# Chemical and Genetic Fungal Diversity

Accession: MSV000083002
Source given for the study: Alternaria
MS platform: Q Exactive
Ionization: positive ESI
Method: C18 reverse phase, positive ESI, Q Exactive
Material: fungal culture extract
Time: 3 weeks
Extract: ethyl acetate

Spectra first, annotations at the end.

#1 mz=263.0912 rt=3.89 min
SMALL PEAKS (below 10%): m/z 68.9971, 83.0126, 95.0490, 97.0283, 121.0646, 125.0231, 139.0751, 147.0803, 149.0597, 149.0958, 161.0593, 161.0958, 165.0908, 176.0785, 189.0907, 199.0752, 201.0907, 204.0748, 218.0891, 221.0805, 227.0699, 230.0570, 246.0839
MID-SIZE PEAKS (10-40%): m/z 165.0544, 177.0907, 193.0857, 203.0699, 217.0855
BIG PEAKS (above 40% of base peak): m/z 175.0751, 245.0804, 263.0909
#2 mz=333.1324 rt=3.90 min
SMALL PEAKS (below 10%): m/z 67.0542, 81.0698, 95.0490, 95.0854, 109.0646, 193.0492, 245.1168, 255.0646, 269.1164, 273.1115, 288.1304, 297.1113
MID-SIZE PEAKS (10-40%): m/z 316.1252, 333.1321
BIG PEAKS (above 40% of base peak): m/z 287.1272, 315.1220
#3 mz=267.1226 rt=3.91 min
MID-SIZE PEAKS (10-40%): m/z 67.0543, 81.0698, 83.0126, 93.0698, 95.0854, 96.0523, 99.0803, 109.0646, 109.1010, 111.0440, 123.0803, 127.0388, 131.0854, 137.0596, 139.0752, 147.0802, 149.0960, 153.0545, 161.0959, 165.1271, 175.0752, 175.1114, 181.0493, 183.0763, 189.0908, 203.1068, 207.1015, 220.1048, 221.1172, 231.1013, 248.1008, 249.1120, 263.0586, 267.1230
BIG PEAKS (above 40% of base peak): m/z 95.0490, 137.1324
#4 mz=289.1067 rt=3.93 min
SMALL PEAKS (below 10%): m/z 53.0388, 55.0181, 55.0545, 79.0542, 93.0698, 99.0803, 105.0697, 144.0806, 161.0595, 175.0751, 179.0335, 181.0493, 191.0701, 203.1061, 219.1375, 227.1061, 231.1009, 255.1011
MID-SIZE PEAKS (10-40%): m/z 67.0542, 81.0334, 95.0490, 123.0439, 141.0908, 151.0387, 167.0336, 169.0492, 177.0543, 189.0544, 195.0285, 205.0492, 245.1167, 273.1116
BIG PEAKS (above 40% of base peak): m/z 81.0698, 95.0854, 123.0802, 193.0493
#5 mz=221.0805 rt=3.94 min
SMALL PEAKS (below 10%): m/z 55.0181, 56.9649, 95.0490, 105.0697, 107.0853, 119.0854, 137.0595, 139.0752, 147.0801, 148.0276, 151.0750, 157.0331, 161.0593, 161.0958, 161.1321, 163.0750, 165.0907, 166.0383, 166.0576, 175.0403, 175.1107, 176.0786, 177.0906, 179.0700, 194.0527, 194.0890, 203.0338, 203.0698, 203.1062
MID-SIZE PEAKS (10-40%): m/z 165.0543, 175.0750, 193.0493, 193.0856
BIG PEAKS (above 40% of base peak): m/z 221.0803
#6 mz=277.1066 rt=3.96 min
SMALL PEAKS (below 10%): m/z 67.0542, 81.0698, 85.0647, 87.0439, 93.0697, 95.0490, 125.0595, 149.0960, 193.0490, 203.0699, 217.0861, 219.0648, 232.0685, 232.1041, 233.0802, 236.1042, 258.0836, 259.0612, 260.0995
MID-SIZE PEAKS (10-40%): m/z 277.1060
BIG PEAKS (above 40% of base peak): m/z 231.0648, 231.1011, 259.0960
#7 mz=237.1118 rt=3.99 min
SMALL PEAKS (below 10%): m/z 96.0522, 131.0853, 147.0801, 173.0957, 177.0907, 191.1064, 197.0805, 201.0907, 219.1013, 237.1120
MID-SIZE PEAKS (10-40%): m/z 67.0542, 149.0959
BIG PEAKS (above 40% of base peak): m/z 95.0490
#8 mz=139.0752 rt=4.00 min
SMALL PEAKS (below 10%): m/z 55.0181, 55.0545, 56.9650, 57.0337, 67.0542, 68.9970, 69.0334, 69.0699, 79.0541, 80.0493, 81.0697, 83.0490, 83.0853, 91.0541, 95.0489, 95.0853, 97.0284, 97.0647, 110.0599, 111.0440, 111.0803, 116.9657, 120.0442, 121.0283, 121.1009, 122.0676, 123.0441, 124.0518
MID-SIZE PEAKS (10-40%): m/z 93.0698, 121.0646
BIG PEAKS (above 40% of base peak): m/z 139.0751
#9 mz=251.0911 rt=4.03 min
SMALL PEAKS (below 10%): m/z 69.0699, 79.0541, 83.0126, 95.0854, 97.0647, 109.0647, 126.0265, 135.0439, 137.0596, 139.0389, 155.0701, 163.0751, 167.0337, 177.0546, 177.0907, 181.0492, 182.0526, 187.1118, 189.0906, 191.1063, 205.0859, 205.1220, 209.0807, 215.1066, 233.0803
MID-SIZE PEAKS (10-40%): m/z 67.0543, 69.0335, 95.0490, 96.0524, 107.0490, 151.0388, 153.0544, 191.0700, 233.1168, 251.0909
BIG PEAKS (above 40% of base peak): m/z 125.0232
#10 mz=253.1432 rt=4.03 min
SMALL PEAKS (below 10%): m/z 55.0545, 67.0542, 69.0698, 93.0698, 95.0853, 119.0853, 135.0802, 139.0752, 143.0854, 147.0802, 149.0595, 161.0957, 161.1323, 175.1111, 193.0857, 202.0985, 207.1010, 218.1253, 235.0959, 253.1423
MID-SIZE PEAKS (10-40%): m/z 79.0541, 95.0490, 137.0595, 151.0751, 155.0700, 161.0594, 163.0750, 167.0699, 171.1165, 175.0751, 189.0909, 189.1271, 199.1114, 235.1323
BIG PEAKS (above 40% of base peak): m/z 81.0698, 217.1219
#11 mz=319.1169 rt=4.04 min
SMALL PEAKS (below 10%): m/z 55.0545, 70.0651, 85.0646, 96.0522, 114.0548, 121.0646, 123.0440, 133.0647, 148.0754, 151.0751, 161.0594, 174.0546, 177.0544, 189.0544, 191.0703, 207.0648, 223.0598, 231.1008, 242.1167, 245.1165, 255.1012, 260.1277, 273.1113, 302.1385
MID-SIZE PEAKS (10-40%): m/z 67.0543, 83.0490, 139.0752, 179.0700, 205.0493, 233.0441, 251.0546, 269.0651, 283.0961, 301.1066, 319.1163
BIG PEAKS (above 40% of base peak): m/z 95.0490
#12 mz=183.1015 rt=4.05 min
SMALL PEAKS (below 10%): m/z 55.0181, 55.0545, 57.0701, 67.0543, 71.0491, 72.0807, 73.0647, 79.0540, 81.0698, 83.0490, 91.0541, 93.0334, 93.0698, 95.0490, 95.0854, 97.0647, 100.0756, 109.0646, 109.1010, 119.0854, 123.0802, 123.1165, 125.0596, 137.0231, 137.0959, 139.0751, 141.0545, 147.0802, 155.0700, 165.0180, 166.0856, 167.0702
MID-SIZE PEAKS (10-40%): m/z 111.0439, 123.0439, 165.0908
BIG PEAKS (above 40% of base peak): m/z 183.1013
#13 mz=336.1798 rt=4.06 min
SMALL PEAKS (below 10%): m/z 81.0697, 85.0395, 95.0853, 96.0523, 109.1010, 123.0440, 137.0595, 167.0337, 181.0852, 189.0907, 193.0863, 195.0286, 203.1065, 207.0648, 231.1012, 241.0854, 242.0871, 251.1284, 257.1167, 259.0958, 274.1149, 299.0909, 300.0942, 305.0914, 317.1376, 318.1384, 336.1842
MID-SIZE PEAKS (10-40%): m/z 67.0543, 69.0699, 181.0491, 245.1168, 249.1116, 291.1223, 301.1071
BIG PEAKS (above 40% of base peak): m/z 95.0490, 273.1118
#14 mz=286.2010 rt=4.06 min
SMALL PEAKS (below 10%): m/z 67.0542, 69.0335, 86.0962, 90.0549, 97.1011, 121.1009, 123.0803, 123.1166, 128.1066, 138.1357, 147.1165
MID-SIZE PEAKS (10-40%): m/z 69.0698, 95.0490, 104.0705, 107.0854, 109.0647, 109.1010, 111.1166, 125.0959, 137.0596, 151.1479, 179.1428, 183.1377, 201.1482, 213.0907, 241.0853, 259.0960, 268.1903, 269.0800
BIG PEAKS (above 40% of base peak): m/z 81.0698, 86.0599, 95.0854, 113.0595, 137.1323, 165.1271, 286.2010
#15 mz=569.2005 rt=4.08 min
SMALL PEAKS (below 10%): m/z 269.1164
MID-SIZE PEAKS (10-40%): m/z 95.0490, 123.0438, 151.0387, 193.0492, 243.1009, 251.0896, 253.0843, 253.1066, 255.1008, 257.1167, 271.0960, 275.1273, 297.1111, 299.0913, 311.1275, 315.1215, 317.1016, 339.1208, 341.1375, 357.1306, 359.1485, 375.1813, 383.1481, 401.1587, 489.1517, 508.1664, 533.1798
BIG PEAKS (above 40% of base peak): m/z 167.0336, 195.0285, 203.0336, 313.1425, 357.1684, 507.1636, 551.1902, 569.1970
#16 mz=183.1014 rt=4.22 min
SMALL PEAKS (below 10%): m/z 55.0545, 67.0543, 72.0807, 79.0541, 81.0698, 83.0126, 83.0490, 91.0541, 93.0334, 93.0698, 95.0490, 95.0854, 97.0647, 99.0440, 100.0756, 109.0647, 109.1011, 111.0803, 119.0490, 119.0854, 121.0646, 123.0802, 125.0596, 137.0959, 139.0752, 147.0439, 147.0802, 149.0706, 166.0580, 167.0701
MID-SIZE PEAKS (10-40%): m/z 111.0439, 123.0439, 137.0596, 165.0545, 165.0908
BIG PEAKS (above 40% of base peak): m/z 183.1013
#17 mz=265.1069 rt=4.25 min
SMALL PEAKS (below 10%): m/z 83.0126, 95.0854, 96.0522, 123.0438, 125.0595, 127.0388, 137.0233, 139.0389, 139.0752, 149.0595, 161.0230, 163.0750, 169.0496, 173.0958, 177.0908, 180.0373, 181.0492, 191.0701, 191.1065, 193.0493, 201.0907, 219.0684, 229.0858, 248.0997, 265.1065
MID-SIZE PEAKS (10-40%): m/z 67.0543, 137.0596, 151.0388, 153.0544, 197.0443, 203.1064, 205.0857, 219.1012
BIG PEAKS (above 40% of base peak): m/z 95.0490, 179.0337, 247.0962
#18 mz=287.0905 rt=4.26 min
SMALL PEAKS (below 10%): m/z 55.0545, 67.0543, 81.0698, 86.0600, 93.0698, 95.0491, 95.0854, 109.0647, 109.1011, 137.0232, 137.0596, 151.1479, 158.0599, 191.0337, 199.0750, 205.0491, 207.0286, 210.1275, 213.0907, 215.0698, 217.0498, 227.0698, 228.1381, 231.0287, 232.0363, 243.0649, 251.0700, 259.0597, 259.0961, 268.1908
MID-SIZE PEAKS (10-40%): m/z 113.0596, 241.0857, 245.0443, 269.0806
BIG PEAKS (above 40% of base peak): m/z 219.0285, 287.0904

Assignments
1 (263.0912): Likely formula C14H14O5 ([M+H]+, ion C14H15O5+).
Assigned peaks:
- 97.0283 C5H5O2+
- 125.0231 C6H5O3+
- 149.0597 C9H9O2+
- 165.0544 C9H9O3+ (C5H6O2 lost)
- 165.0908 C10H13O2+ (C4H2O3 lost)
- 175.0751 C11H11O2+ (C3H4O3 lost)
- 177.0907 C11H13O2+ (C3H2O3 lost)
- 189.0907 C12H13O2+ (C2H2O3 lost)
- 193.0857 C11H13O3+ (C3H2O2 lost)
- 199.0752 C13H11O2+ (CH2O2 + H2O lost)
- 201.0907 C13H13O2+ (CH2O3 lost)
- 203.0699 C12H11O3+ (C2H4O2 lost)
- 217.0855 C13H13O3+ (CH2O2 lost)
- 227.0699 C14H11O3+ (2 H2O lost)
- 230.0570 C13H10O4+•
- 245.0804 C14H13O4+ (H2O lost)
- 263.0909 precursor
2 (333.1324): Likely formula C18H20O6 ([M+H]+, ion C18H21O6+). Confidence 0.94.
Assigned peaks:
- 95.0490 C6H7O+
- 245.1168 C15H17O3+ (C3H4O3 lost)
- 287.1272 C17H19O4+ (CH2O2 lost)
- 315.1220 C18H19O5+ (H2O lost)
- 333.1321 precursor
3 (267.1226): Composition C14H19O5+; not identified further.
Assigned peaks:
- 67.0543 C5H7+
- 81.0698 C6H9+
- 83.0126 C4H3O2+
- 93.0698 C7H9+
- 95.0490 C6H7O+
- 95.0854 C7H11+
- 99.0803 C6H11O+
- 109.0646 C7H9O+
- 109.1010 C8H13+
- 111.0440 C6H7O2+
- 123.0803 C8H11O+
- 127.0388 C6H7O3+
- 131.0854 C10H11+
- 137.0596 C8H9O2+
- 137.1324 C10H17+
- 139.0752 C8H11O2+
- 147.0802 C10H11O+
- 149.0960 C10H13O+
- 153.0545 C8H9O3+
- 161.0959 C11H13O+
- 165.1271 C11H17O+
- 175.0752 C11H11O2+ (C3H8O3 lost)
- 175.1114 C12H15O+ (C2H4O4 lost)
- 181.0493 C9H9O4+ (C5H10O lost)
- 189.0908 C12H13O2+ (C2H6O3 lost)
- 203.1068 C13H15O2+ (CH2O2 + H2O lost)
- 207.1015 C12H15O3+ (C2H4O2 lost)
- 221.1172 C13H17O3+ (CH2O2 lost)
- 231.1013 C14H15O3+ (2 H2O lost)
- 249.1120 C14H17O4+ (H2O lost)
- 267.1230 precursor
4 (289.1067): Ion formula probably C16H17O5+. Confidence 0.83.
Assigned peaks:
- 53.0388 C4H5+
- 55.0181 C3H3O+
- 55.0545 C4H7+
- 67.0542 C5H7+
- 79.0542 C6H7+
- 81.0334 C5H5O+
- 81.0698 C6H9+
- 93.0698 C7H9+
- 95.0490 C6H7O+
- 95.0854 C7H11+
- 99.0803 C6H11O+
- 105.0697 C8H9+
- 123.0439 C7H7O2+
- 123.0802 C8H11O+
- 141.0908 C8H13O2+
- 151.0387 C8H7O3+
- 161.0595 C10H9O2+
- 167.0336 C8H7O4+
- 169.0492 C8H9O4+
- 175.0751 C11H11O2+
- 177.0543 C10H9O3+
- 179.0335 C9H7O4+
- 181.0493 C9H9O4+
- 189.0544 C11H9O3+
- 191.0701 C11H11O3+ (C5H6O2 lost)
- 193.0493 C10H9O4+ (C6H8O lost)
- 195.0285 C9H7O5+ (C7H10 lost)
- 203.1061 C13H15O2+ (C3H2O3 lost)
- 205.0492 C11H9O4+ (C5H8O lost)
- 227.1061 C15H15O2+ (CH2O3 lost)
- 231.1009 C14H15O3+ (C2H2O2 lost)
- 245.1167 C15H17O3+ (CO2 lost)
5 (221.0805): Composition C12H13O4+; not identified further. Confidence 1.00.
Assigned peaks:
- 55.0181 C3H3O+
- 95.0490 C6H7O+
- 147.0801 C10H11O+ (C2H2O3 lost)
- 165.0543 C9H9O3+ (C3H4O lost)
- 165.0907 C10H13O2+ (C2O2 lost)
- 175.0750 C11H11O2+ (CH2O2 lost)
- 179.0700 C10H11O3+ (C2H2O lost)
- 193.0493 C10H9O4+ (C2H4 lost)
- 193.0856 C11H13O3+ (CO lost)
- 203.0698 C12H11O3+ (H2O lost)
- 221.0803 precursor
6 (277.1066): Likely formula C15H16O5 ([M+H]+, ion C15H17O5+). Confidence 0.93.
Assigned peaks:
- 95.0490 C6H7O+
- 219.0648 C12H11O4+ (C3H6O lost)
- 231.0648 C13H11O4+ (C2H6O lost)
- 231.1011 C14H15O3+ (CH2O2 lost)
- 259.0960 C15H15O4+ (H2O lost)
- 277.1060 precursor
7 (237.1118): Likely formula C13H16O4 ([M+H]+, ion C13H17O4+).
Assigned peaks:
- 67.0542 C5H7+
- 95.0490 C6H7O+
- 147.0801 C10H11O+ (C3H6O3 lost)
- 149.0959 C10H13O+ (C3H4O3 lost)
- 201.0907 C13H13O2+ (2 H2O lost)
- 219.1013 C13H15O3+ (H2O lost)
- 237.1120 precursor
8 (139.0752): Composition C8H11O2+; not identified further. Confidence 1.00. Co-elutes with 11, which gives this ion as a fragment: possibly formed in the source.
Assigned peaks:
- 57.0337 C3H5O+ (C5H6O lost)
- 79.0541 C6H7+ (C2H4O2 lost)
- 83.0490 C5H7O+ (C3H4O lost)
- 91.0541 C7H7+ (CH4O2 lost)
- 93.0698 C7H9+ (CH2O2 lost)
- 95.0489 C6H7O+ (C2H4O lost)
- 95.0853 C7H11+ (CO2 lost)
- 97.0647 C6H9O+ (C2H2O lost)
- 111.0440 C6H7O2+ (C2H4 lost)
- 111.0803 C7H11O+ (CO lost)
- 121.0646 C8H9O+ (H2O lost)
- 124.0518 C7H8O2+•
- 139.0751 precursor
9 (251.0911): Composition C13H15O5+; not identified further.
Assigned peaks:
- 67.0543 C5H7+
- 69.0335 C4H5O+
- 69.0699 C5H9+
- 79.0541 C6H7+
- 83.0126 C4H3O2+
- 95.0490 C6H7O+
- 107.0490 C7H7O+
- 125.0232 C6H5O3+
- 135.0439 C8H7O2+
- 137.0596 C8H9O2+
- 139.0389 C7H7O3+
- 151.0388 C8H7O3+
- 153.0544 C8H9O3+ (C5H6O2 lost)
- 155.0701 C8H11O3+ (C5H4O2 lost)
- 163.0751 C10H11O2+ (C3H4O3 lost)
- 177.0907 C11H13O2+ (C2H2O3 lost)
- 181.0492 C9H9O4+ (C4H6O lost)
- 191.0700 C11H11O3+ (C2H4O2 lost)
- 205.0859 C12H13O3+ (CH2O2 lost)
- 209.0807 C11H13O4+ (C2H2O lost)
- 233.0803 C13H13O4+ (H2O lost)
- 251.0909 precursor
10 (253.1432): Likely formula C14H20O4 ([M+H]+, ion C14H21O4+).
Assigned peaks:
- 55.0545 C4H7+
- 67.0542 C5H7+
- 69.0698 C5H9+
- 79.0541 C6H7+
- 81.0698 C6H9+
- 93.0698 C7H9+
- 95.0490 C6H7O+
- 95.0853 C7H11+
- 119.0853 C9H11+
- 135.0802 C9H11O+
- 137.0595 C8H9O2+
- 139.0752 C8H11O2+
- 143.0854 C11H11+
- 147.0802 C10H11O+
- 149.0595 C9H9O2+
- 151.0751 C9H11O2+
- 155.0700 C8H11O3+ (C6H10O lost)
- 161.0957 C11H13O+ (C3H8O3 lost)
- 161.1323 C12H17+ (C2H4O4 lost)
- 163.0750 C10H11O2+ (C4H10O2 lost)
- 167.0699 C9H11O3+ (C5H10O lost)
- 171.1165 C13H15+ (CH6O4 lost)
- 175.0751 C11H11O2+ (C3H10O2 lost)
- 175.1111 C12H15O+ (C2H6O3 lost)
- 189.0909 C12H13O2+ (C2H8O2 lost)
- 189.1271 C13H17O+ (CH2O2 + H2O lost)
- 193.0857 C11H13O3+ (C3H8O lost)
- 199.1114 C14H15O+ (3 H2O lost)
- 207.1010 C12H15O3+ (C2H6O lost)
- 217.1219 C14H17O2+ (2 H2O lost)
- 235.1323 C14H19O3+ (H2O lost)
- 253.1423 precursor
11 (319.1169): Likely formula C17H18O6 ([M+H]+, ion C17H19O6+).
Assigned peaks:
- 67.0543 C5H7+
- 83.0490 C5H7O+
- 85.0646 C5H9O+
- 95.0490 C6H7O+
- 139.0752 C8H11O2+
- 151.0751 C9H11O2+
- 161.0594 C10H9O2+
- 177.0544 C10H9O3+
- 179.0700 C10H11O3+
- 189.0544 C11H9O3+
- 205.0493 C11H9O4+
- 207.0648 C11H11O4+
- 223.0598 C11H11O5+ (C6H8O lost)
- 233.0441 C12H9O5+ (C5H10O lost)
- 251.0546 C12H11O6+ (C5H8 lost)
- 255.1012 C16H15O3+ (CH2O2 + H2O lost)
- 273.1113 C16H17O4+ (CH2O2 lost)
- 283.0961 C17H15O4+ (2 H2O lost)
- 301.1066 C17H17O5+ (H2O lost)
- 319.1163 precursor
12 (183.1015): Composition C10H15O3+; not identified further.
Assigned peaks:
- 55.0181 C3H3O+
- 55.0545 C4H7+
- 57.0701 C4H9+
- 67.0543 C5H7+
- 71.0491 C4H7O+
- 73.0647 C4H9O+
- 79.0540 C6H7+
- 81.0698 C6H9+
- 83.0490 C5H7O+
- 91.0541 C7H7+ (C3H8O3 lost)
- 93.0334 C6H5O+ (C4H10O2 lost)
- 93.0698 C7H9+ (C3H6O3 lost)
- 95.0490 C6H7O+ (C4H8O2 lost)
- 95.0854 C7H11+ (C3H4O3 lost)
- 97.0647 C6H9O+ (C4H6O2 lost)
- 109.0646 C7H9O+ (C3H6O2 lost)
- 109.1010 C8H13+ (C2H2O3 lost)
- 111.0439 C6H7O2+ (C4H8O lost)
- 119.0854 C9H11+ (CH2O2 + H2O lost)
- 123.0439 C7H7O2+ (C3H8O lost)
- 123.0802 C8H11O+ (C2H4O2 lost)
- 125.0596 C7H9O2+ (C3H6O lost)
- 137.0959 C9H13O+ (CH2O2 lost)
- 139.0751 C8H11O2+ (C2H4O lost)
- 141.0545 C7H9O3+ (C3H6 lost)
- 147.0802 C10H11O+ (2 H2O lost)
- 155.0700 C8H11O3+ (C2H4 lost)
- 165.0908 C10H13O2+ (H2O lost)
- 167.0702 C9H11O3+ (CH4 lost)
- 183.1013 precursor
13 (336.1798): Likely formula C18H22O5 ([M+NH4]+, ion C18H26NO5+). Confidence 0.99.
Assigned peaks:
- 67.0543 C5H7+
- 69.0699 C5H9+
- 81.0697 C6H9+
- 95.0490 C6H7O+
- 95.0853 C7H11+
- 109.1010 C8H13+
- 123.0440 C7H7O2+
- 137.0595 C8H9O2+
- 167.0337 C8H7O4+
- 181.0491 C9H9O4+
- 189.0907 C12H13O2+
- 193.0863 C11H13O3+
- 195.0286 C9H7O5+
- 207.0648 C11H11O4+
- 231.1012 C14H15O3+
- 241.0854 C15H13O3+ (C3H13NO2 lost)
- 245.1168 C15H17O3+ (C3H9NO2 lost)
- 249.1116 C14H17O4+ (C4H9NO lost)
- 251.1284 C14H19O4+ (C4H7NO lost)
- 257.1167 C16H17O3+ (C2H9NO2 lost)
- 259.0958 C15H15O4+ (C3H11NO lost)
- 273.1118 C16H17O4+ (C2H9NO lost)
- 291.1223 C16H19O5+ (C2H7N lost)
14 (286.2010): Composition C15H28NO4+; not identified further. Confidence 1.00.
Assigned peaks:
- 67.0542 C5H7+
- 69.0335 C4H5O+
- 69.0698 C5H9+
- 81.0698 C6H9+
- 86.0599 C4H8NO+
- 86.0962 C5H12N+
- 90.0549 C3H8NO2+
- 95.0490 C6H7O+
- 95.0854 C7H11+
- 97.1011 C7H13+
- 104.0705 C4H10NO2+
- 107.0854 C8H11+
- 109.0647 C7H9O+
- 109.1010 C8H13+
- 111.1166 C8H15+
- 113.0595 C6H9O2+
- 121.1009 C9H13+
- 123.0803 C8H11O+
- 123.1166 C9H15+
- 125.0959 C8H13O+
- 128.1066 C7H14NO+
- 137.0596 C8H9O2+
- 137.1323 C10H17+
- 147.1165 C11H15+
- 151.1479 C11H19+
- 165.1271 C11H17O+
- 179.1428 C12H19O+
- 183.1377 C11H19O2+
- 201.1482 C11H21O3+ (C4H7NO lost)
- 268.1903 C15H26NO3+ (H2O lost)
- 286.2010 precursor
15 (569.2005): Composition C30H33O11+; not identified further. Confidence 0.98.
Assigned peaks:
- 95.0490 C6H7O+
- 123.0438 C7H7O2+
- 151.0387 C8H7O3+
- 167.0336 C8H7O4+
- 193.0492 C10H9O4+
- 195.0285 C9H7O5+
- 203.0336 C11H7O4+
- 243.1009 C15H15O3+
- 253.1066 C13H17O5+
- 255.1008 C16H15O3+
- 257.1167 C16H17O3+
- 269.1164 C17H17O3+
- 271.0960 C16H15O4+
- 275.1273 C16H19O4+
- 297.1111 C18H17O4+
- 299.0913 C17H15O5+
- 311.1275 C19H19O4+
- 313.1425 C19H21O4+
- 315.1215 C18H19O5+
- 317.1016 C17H17O6+
- 341.1375 C20H21O5+
- 357.1684 C21H25O5+
- 359.1485 C20H23O6+
- 383.1481 C22H23O6+
- 401.1587 C22H25O7+
- 507.1636 C28H27O9+ (C2H6O2 lost)
- 533.1798 C30H29O9+ (2 H2O lost)
- 551.1902 C30H31O10+ (H2O lost)
- 569.1970 precursor
16 (183.1014): Likely formula C10H14O3 ([M+H]+, ion C10H15O3+). Confidence 0.93.
Assigned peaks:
- 55.0545 C4H7+
- 67.0543 C5H7+
- 79.0541 C6H7+
- 81.0698 C6H9+
- 83.0126 C4H3O2+
- 83.0490 C5H7O+
- 91.0541 C7H7+ (C3H8O3 lost)
- 93.0334 C6H5O+ (C4H10O2 lost)
- 93.0698 C7H9+ (C3H6O3 lost)
- 95.0490 C6H7O+ (C4H8O2 lost)
- 95.0854 C7H11+ (C3H4O3 lost)
- 97.0647 C6H9O+ (C4H6O2 lost)
- 99.0440 C5H7O2+ (C5H8O lost)
- 109.0647 C7H9O+ (C3H6O2 lost)
- 109.1011 C8H13+ (C2H2O3 lost)
- 111.0439 C6H7O2+ (C4H8O lost)
- 111.0803 C7H11O+ (C3H4O2 lost)
- 119.0490 C8H7O+ (C2H8O2 lost)
- 119.0854 C9H11+ (CH2O2 + H2O lost)
- 121.0646 C8H9O+ (C2H6O2 lost)
- 123.0439 C7H7O2+ (C3H8O lost)
- 123.0802 C8H11O+ (C2H4O2 lost)
- 125.0596 C7H9O2+ (C3H6O lost)
- 137.0596 C8H9O2+ (C2H6O lost)
- 137.0959 C9H13O+ (CH2O2 lost)
- 139.0752 C8H11O2+ (C2H4O lost)
- 147.0802 C10H11O+ (2 H2O lost)
- 165.0908 C10H13O2+ (H2O lost)
- 167.0701 C9H11O3+ (CH4 lost)
- 183.1013 precursor
Candidates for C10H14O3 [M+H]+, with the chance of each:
- CC1CC(O)C2=C(CCCC2=O)O1 (in silico): 0.05
- CC1CCC2=C(O1)C(O)CCC2=O (in silico): 0.04
- CCC1CC(O)OC2=C1C(=O)CC2: 0.03
- something else: 0.88
17 (265.1069): Composition C14H17O5+; not identified further.
Assigned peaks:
- 67.0543 C5H7+
- 83.0126 C4H3O2+
- 95.0490 C6H7O+
- 95.0854 C7H11+
- 137.0233 C7H5O3+
- 137.0596 C8H9O2+
- 139.0389 C7H7O3+
- 151.0388 C8H7O3+
- 153.0544 C8H9O3+
- 173.0958 C12H13O+ (C2H4O4 lost)
- 177.0908 C11H13O2+ (C3H4O3 lost)
- 179.0337 C9H7O4+ (C5H10O lost)
- 191.0701 C11H11O3+ (C3H6O2 lost)
- 191.1065 C12H15O2+ (C2H2O3 lost)
- 197.0443 C9H9O5+ (C5H8 lost)
- 201.0907 C13H13O2+ (CH2O2 + H2O lost)
- 203.1064 C13H15O2+ (CH2O3 lost)
- 205.0857 C12H13O3+ (C2H4O2 lost)
- 219.1012 C13H15O3+ (CH2O2 lost)
- 247.0962 C14H15O4+ (H2O lost)
- 265.1065 precursor
18 (287.0905): Composition C16H15O5+; not identified further. Confidence 1.00.
Assigned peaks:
- 55.0545 C4H7+
- 67.0543 C5H7+
- 81.0698 C6H9+
- 93.0698 C7H9+
- 95.0491 C6H7O+
- 109.0647 C7H9O+
- 113.0596 C6H9O2+
- 137.0232 C7H5O3+
- 137.0596 C8H9O2+
- 191.0337 C10H7O4+ (C6H8O lost)
- 199.0750 C13H11O2+ (C3H4O3 lost)
- 205.0491 C11H9O4+ (C5H6O lost)
- 207.0286 C10H7O5+ (C6H8 lost)
- 213.0907 C14H13O2+ (C2H2O3 lost)
- 215.0698 C13H11O3+ (C3H4O2 lost)
- 217.0498 C12H9O4+ (C4H6O lost)
- 219.0285 C11H7O5+ (C5H8 lost)
- 227.0698 C14H11O3+ (C2H4O2 lost)
- 231.0287 C12H7O5+ (C4H8 lost)
- 241.0857 C15H13O3+ (CH2O2 lost)
- 243.0649 C14H11O4+ (C2H4O lost)
- 245.0443 C13H9O5+ (C3H6 lost)
- 251.0700 C16H11O3+ (2 H2O lost)
- 259.0597 C14H11O5+ (C2H4 lost)
- 259.0961 C15H15O4+ (CO lost)
- 269.0806 C16H13O4+ (H2O lost)
- 287.0904 precursor
